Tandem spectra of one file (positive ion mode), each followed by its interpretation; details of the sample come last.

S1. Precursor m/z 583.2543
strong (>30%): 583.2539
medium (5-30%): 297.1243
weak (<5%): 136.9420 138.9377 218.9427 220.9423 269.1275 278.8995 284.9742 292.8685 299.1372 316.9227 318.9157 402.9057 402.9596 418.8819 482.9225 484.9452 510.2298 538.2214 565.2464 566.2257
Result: The ion is C33H35N4O6+. RT 0.4 min.
Structure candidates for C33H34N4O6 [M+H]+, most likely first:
C=CC1=C(C)C(=O)NC1=Cc1[nH]c(Cc2[nH]c3c(c2CCC(=O)O)C(C)C2=C(C=C)C(=O)NC2=C3)c(CCC(=O)O)c1C, p=8%
COc1cn2c(c(Cc3c4n(cc(OC)c3=O)-c3c(ccnc3CC(C)C)C4O)c1=O)C(=O)c1ccnc(CC(C)C)c1-2 (in silico), p=4%
not listed, p=88%
Assigned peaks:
583.2539 precursor
566.2257 C33H32N3O6+ (loss of NH3)
565.2464 C33H33N4O5+ (loss of H2O)
510.2298 C32H32NO5+ (loss of CH3N3O)
297.1243 C17H17N2O3+
269.1275 C16H17N2O2+

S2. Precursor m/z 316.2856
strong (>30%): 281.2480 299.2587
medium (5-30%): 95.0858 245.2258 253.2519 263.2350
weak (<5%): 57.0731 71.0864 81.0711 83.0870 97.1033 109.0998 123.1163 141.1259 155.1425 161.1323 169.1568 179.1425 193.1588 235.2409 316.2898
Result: Tentative composition C18H38NO3+. RT 1.1 min.
Assigned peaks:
299.2587 C18H35O3+ (loss of NH3)
281.2480 C18H33O2+ (loss of H2O + NH3)
263.2350 C18H31O+ (loss of 2 H2O + NH3)
253.2519 C17H33O+ (loss of CH5NO2)
245.2258 C18H29+ (loss of H9NO3)
235.2409 C17H31+ (loss of CH7NO3)
155.1425 C10H19O+
141.1259 C9H17O+
95.0858 C7H11+
81.0711 C6H9+

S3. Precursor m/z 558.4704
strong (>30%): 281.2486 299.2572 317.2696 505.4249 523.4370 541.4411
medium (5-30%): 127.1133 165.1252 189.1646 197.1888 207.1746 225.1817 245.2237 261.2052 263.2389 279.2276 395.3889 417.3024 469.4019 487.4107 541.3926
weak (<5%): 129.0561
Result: Tentative composition C32H64NO6+. RT 2.0 min.
Assigned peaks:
523.4370 C32H59O5+ (loss of H2O + NH3)
505.4249 C32H57O4+ (loss of 2 H2O + NH3)
487.4107 C32H55O3+ (loss of H9NO3)
469.4019 C32H53O2+ (loss of H11NO4)
395.3889 C26H51O2+
317.2696 C18H37O4+
299.2572 C18H35O3+
281.2486 C18H33O2+
263.2389 C18H31O+
261.2052 C14H29O4+
207.1746 C14H23O+
197.1888 C13H25O+
189.1646 C14H21+

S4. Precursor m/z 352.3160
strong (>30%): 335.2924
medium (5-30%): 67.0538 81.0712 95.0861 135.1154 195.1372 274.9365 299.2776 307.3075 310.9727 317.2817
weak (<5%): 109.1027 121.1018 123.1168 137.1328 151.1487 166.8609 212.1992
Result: The ion is C22H42NO2+. RT 2.1 min.
Assigned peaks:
335.2924 C22H39O2+ (loss of NH3)
317.2817 C22H37O+ (loss of H2O + NH3)
195.1372 C12H19O2+
137.1328 C10H17+
135.1154 C10H15+
123.1168 C9H15+
95.0861 C7H11+
81.0712 C6H9+
67.0538 C5H7+

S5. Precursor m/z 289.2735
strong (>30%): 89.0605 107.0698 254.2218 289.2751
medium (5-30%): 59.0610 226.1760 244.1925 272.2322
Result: Likely formula C17H36O3 ([M+H]+, ion C17H37O3+). RT 2.5 min.
Structure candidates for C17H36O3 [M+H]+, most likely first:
2-(2-tridecoxyethoxy)ethanol, CCCCCCCCCCCCCOCCOCCO, p=41%
2-[2-(11-methyldodecoxy)ethoxy]ethanol, CC(C)CCCCCCCCCCOCCOCCO, p=5%
not listed, p=54%
Assigned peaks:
289.2751 precursor
107.0698 C4H11O3+

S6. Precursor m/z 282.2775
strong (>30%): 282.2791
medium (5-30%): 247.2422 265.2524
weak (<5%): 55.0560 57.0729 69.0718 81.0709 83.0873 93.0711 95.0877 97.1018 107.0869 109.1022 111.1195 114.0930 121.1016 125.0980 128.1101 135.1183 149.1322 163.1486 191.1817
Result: The ion is C18H36NO+. Class: Fatty Acyls. RT 2.8 min.
Assigned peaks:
282.2791 precursor
265.2524 C18H33O+ (loss of NH3)
247.2422 C18H31+ (loss of H2O + NH3)
149.1322 C11H17+
121.1016 C9H13+
109.1022 C8H13+
97.1018 C7H13+
93.0711 C7H9+
81.0709 C6H9+

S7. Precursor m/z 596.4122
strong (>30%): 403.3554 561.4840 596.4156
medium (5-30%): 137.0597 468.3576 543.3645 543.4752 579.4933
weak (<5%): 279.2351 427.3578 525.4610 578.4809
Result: Likely formula C33H54O8 ([M+NH4]+, ion C33H58NO8+). RT 2.8 min.
Assigned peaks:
596.4156 precursor
543.3645 C33H51O6+ (loss of 2 H2O + NH3)
427.3578 C29H47O2+
403.3554 C27H47O2+
137.0597 C8H9O2+

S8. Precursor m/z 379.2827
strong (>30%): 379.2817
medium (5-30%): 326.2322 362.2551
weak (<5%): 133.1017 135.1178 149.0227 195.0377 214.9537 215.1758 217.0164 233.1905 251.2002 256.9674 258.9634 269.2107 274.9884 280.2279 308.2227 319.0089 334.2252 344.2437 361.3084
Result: Likely formula C18H35NO6 ([M+NH4]+, ion C18H39N2O6+). RT 3.0 min.
Structure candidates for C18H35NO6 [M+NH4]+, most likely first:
O=C(O)CNC(=O)CCCCCCCC(O)C(O)CCCCCCO (in silico), p=17%
not listed, p=83%
Assigned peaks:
379.2817 precursor
362.2551 C18H36NO6+ (loss of NH3)
344.2437 C18H34NO5+ (loss of H2O + NH3)
326.2322 C18H32NO4+ (loss of 2 H2O + NH3)
308.2227 C18H30NO3+ (loss of H9NO3)
280.2279 C17H30NO2+ (loss of CH9NO4)
269.2107 C16H29O3+
251.2002 C16H27O2+
233.1905 C16H25O+
215.1758 C11H23N2O2+
149.0227 C8H5O3+
135.1178 C10H15+
133.1017 C10H13+

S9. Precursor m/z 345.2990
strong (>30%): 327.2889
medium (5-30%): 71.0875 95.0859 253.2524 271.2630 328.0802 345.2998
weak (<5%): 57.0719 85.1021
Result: The ion is C20H41O4+. Class: Glycerolipids. RT 3.2 min.
Assigned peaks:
345.2998 precursor
327.2889 C20H39O3+ (loss of H2O)
271.2630 C17H35O2+ (loss of C3H6O2)
253.2524 C17H33O+ (loss of C3H8O3)
95.0859 C7H11+

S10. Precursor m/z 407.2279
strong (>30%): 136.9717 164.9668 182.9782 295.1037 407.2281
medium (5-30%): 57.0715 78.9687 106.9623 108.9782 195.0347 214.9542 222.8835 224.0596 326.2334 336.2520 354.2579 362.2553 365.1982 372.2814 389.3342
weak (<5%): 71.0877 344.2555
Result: Likely formula C20H38O4S2 ([M+H]+, ion C20H39O4S2+). RT 4.1 min.
Structure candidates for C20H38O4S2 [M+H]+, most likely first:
CCCCC(CC)COC(=O)CSSCC(=O)OCC(CC)CCCC, p=36%
CCCCC(C)CCOC(=O)CSSCC(=O)OCCC(C)CCCC, p=5%
CC(C)CCC(C)COC(=O)CSSCC(=O)OCC(C)CCC(C)C, p=5%
octyl 2-[(2-octoxy-2-oxoethyl)disulfanyl]acetate, CCCCCCCCOC(=O)CSSCC(=O)OCCCCCCCC, p=4%
CCCC(C)C(C)COC(=O)CSSCC(=O)OCC(C)C(C)CCC, p=4%
not listed, p=46%
Assigned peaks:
407.2281 precursor
295.1037 C12H23O4S2+
182.9782 C4H7O4S2+
164.9668 C4H5O3S2+
136.9717 C3H5O2S2+
108.9782 C2H5OS2+
106.9623 C2H3OS2+

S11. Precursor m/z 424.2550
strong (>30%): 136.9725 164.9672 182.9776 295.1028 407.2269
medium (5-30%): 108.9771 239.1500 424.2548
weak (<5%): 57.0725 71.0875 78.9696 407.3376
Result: Likely formula C20H38O4S2 ([M+NH4]+, ion C20H42NO4S2+). RT 4.1 min.
Structure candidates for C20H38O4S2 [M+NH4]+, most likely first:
CCCCC(CC)COC(=O)CSSCC(=O)OCC(CC)CCCC, p=29%
CC(C)CCCCCOC(=O)CSSCC(=O)OCCCCCC(C)C, p=14%
octyl 2-[(2-octoxy-2-oxoethyl)disulfanyl]acetate, CCCCCCCCOC(=O)CSSCC(=O)OCCCCCCCC, p=7%
CCCCC(C)CCOC(=O)CSSCC(=O)OCCC(C)CCCC, p=4%
CC(C)CCC(C)COC(=O)CSSCC(=O)OCC(C)CCC(C)C, p=3%
not listed, p=43%
Assigned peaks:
424.2548 precursor
407.2269 C20H39O4S2+ (loss of NH3)
295.1028 C12H23O4S2+
182.9776 C4H7O4S2+
164.9672 C4H5O3S2+
136.9725 C3H5O2S2+
108.9771 C2H5OS2+

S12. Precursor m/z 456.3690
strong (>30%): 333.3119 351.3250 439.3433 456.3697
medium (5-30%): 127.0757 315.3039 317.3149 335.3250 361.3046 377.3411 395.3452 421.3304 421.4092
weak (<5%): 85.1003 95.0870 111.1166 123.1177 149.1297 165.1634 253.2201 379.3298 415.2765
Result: Likely formula C26H46O5 ([M+NH4]+, ion C26H50NO5+). RT 4.1 min.
Structure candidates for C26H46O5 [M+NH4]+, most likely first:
CCCCCCCCCCCCCCCCCC=C1CC(CO)(COC(C)=O)OC1=O, p=46%
not listed, p=54%
Assigned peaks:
456.3697 precursor
439.3433 C26H47O5+ (loss of NH3)
421.3304 C26H45O4+ (loss of H2O + NH3)
377.3411 C25H45O2+ (loss of CH5NO3)
351.3250 C23H43O2+
315.3039 C23H39+
165.1634 C12H21+
127.0757 C7H11O2+
123.1177 C9H15+
85.1003 C6H13+

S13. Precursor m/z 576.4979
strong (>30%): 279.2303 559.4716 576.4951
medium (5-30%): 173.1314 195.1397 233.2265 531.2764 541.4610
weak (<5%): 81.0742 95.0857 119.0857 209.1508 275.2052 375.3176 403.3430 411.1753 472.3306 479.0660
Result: Likely formula C36H62O4 ([M+NH4]+, ion C36H66NO4+). RT 4.1 min.
Assigned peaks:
576.4951 precursor
559.4716 C36H63O4+ (loss of NH3)
541.4610 C36H61O3+ (loss of H2O + NH3)
279.2303 C18H31O2+
233.2265 C17H29+
173.1314 C13H17+

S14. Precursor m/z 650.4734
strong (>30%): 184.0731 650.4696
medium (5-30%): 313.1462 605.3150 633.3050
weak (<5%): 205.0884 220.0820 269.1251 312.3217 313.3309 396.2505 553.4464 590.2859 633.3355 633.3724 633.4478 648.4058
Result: Level 3: PC 26:0 | C34H68NO8P | [M+H]+. RT 4.6 min.
Assigned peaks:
650.4696 precursor
396.2505 C18H39NO6P+
184.0731 C5H15NO4P+

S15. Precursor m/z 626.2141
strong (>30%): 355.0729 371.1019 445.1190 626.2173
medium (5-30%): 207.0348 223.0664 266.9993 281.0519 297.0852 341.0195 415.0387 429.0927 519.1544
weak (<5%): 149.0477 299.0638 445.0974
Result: C26H41KN3O10S+ fits the precursor and fragments; [M+K]+ of C26H41N3O10S. Structure not assigned. RT 6.2 min.
Assigned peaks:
626.2173 precursor
519.1544 C23H32KN2O7S+
223.0664 C9H16KN2S+
207.0348 C8H12KN2S+

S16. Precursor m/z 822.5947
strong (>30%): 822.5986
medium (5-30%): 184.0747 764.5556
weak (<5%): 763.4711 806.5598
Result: Formula only (level 4): ion C47H85NO8P+; adduct uncertain. RT 6.2 min.
Assigned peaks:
822.5986 precursor
764.5556 C44H79NO7P+ (loss of C3H6O)

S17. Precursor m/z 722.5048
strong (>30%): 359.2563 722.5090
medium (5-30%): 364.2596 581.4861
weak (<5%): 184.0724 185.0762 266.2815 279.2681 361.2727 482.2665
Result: The ion is C41H73NO7P+. Class: Glycerophospholipids. RT 6.4 min.
Assigned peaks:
722.5090 precursor
482.2665 C25H41NO6P+
364.2596 C18H39NO4P+
361.2727 C23H37O3+
359.2563 C23H35O3+
279.2681 C19H35O+
184.0724 C5H15NO4P+

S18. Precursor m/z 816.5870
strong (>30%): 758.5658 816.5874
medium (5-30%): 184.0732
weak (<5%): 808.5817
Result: Likely formula C48H82NO7P ([M+H]+, ion C48H83NO7P+). RT 6.6 min.
Assigned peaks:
816.5874 precursor
184.0732 C5H15NO4P+

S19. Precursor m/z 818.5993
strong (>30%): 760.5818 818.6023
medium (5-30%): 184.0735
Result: Lipid: PC O-40:7 (C48H84NO7P, [M+H]+). RT 6.7 min.
Assigned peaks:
818.6023 precursor
184.0735 C5H15NO4P+

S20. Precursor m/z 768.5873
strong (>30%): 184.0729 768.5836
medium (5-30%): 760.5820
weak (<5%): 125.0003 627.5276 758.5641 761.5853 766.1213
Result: [M+H]+ of PC O-36:4, C44H82NO7P (rule-based lipid annotation). RT 6.8 min.
Assigned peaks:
768.5836 precursor
184.0729 C5H15NO4P+

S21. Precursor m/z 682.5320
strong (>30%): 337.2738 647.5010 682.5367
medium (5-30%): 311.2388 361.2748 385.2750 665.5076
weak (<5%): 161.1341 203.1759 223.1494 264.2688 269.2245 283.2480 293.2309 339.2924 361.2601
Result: Tentative composition C43H72NO5+. RT 7.2 min.
Assigned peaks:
682.5367 precursor
647.5010 C43H67O4+ (loss of H2O + NH3)
385.2750 C25H37O3+
361.2748 C23H37O3+
337.2738 C21H37O3+
311.2388 C22H31O+
293.2309 C15H33O5+
269.2245 C20H29+
264.2688 C18H34N+

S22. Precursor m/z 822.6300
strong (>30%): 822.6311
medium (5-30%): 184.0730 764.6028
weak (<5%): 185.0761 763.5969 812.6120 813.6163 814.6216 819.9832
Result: Level 3: PC O-40:5 | C48H88NO7P | [M+H]+. RT 7.3 min.
Assigned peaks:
822.6311 precursor
763.5969 C46H84O6P+ (loss of C2H5NO)
184.0730 C5H15NO4P+

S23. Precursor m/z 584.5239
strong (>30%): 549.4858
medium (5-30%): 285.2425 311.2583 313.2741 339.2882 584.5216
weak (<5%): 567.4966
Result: Likely formula C35H66O5 ([M+NH4]+, ion C35H70NO5+). RT 7.6 min.
Assigned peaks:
584.5216 precursor
549.4858 C35H65O4+ (loss of H2O + NH3)
339.2882 C21H39O3+
313.2741 C19H37O3+
311.2583 C19H35O3+
285.2425 C17H33O3+

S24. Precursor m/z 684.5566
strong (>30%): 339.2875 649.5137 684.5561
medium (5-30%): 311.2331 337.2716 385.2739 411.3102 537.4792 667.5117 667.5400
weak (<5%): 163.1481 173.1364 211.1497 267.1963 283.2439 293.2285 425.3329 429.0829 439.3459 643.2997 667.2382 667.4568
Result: The ion is C43H74NO5+. Class: Glycerolipids. RT 7.6 min.
Assigned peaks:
684.5561 precursor
649.5137 C43H69O4+ (loss of H2O + NH3)
411.3102 C24H43O5+
385.2739 C25H37O3+
339.2875 C21H39O3+
337.2716 C21H37O3+
293.2285 C22H29+
283.2439 C21H31+
267.1963 C16H27O3+
211.1497 C16H19+
163.1481 C12H19+

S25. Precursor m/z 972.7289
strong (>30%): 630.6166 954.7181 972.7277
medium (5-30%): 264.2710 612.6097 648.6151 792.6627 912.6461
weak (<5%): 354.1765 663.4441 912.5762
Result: [M+H]+ of C54H101NO13. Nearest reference: Hex2Cer 18:1;O2/24:1; the fit is partial. Double-bond positions are not determined. RT 7.7 min.
Assigned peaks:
972.7277 precursor
954.7181 C54H100NO12+ (loss of H2O)
630.6166 C42H80NO2+
612.6097 C42H78NO+

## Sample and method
Run type: pooled QC
Method: positive mode
Study: Metabolomics Workbench ST000695 - GNPS - Pilot metabolomics study of aromatase inhibitor associated arthralgias
MassIVE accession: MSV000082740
